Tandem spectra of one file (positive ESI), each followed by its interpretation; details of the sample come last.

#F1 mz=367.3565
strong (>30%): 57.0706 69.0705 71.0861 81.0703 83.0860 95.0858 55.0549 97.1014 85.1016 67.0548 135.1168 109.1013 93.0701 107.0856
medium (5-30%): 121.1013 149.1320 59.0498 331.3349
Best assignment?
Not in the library, but it fragments like FA 22:1 offset by +28.0313 = +C2H4. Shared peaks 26, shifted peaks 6. Formula C24H46O2, [M+H]+. Most simply C2H4 more (chain two carbons longer, or two methyls), position undetermined. Treat the relationship as a lead only. RT = 8.8 min

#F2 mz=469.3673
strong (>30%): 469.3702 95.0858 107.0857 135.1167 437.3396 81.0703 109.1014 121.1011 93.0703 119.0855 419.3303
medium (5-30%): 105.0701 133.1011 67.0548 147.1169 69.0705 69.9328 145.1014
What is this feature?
Composition C31H49O3+; not identified further. RT = 8.9 min

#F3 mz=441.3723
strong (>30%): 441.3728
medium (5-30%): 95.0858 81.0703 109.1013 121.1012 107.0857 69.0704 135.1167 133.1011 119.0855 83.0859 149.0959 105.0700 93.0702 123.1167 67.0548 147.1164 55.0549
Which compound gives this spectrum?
C30H49O2+; most likely C30H48O2 as [M+H]+. No structure assigned. Class: Prenol lipids. RT = 8.9 min.
Structure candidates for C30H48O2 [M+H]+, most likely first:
- 8% allobetulone, CC1(C)CCC23CCC4(C)C(CCC5C6(C)CCC(=O)C(C)(C)C6CCC54C)C2C1OC3
- 6% Canophyllal, CC1C(=O)CCC2C1(C)CCC1C2(C)CCC2(C)C3CC(C)(C)CCC3(C=O)CCC12C
- 86% something else

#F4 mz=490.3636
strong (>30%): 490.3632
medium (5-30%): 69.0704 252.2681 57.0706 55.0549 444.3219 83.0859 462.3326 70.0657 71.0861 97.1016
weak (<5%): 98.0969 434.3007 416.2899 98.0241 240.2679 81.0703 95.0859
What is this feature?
C28H48N3O4+; most likely C28H47N3O4 as [M+H]+. No structure assigned. RT = 9.0 min

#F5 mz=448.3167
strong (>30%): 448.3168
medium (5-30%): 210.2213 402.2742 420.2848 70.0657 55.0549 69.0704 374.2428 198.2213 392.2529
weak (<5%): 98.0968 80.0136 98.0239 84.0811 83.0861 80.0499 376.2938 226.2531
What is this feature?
Ion formula probably C25H42N3O4+. RT = 9.0 min

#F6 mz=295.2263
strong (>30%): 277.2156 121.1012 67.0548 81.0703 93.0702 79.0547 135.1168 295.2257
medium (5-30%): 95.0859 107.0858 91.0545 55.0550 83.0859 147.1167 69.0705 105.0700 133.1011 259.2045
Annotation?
Composition C18H31O3+; not identified further. RT = 9.0 min

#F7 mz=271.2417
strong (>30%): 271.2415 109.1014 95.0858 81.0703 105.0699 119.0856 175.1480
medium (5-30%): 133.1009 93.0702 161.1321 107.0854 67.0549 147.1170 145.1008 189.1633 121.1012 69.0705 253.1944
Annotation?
Composition C20H31+; not identified further. RT = 9.0 min

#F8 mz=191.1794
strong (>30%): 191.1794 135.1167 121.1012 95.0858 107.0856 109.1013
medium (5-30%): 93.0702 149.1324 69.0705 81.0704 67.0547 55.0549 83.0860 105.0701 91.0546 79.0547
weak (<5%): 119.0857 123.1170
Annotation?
Composition C14H23+; not identified further. RT = 9.0 min

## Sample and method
Instrument: Q Exactive Plus
Setting: city: Ladera Ranch
Extract: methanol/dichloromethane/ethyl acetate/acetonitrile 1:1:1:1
Material: backyard soil
State: CA
Method: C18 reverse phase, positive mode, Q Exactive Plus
Dataset: Universtiy of Oklahoma USA soils 2019
Keywords: soil, citizen science
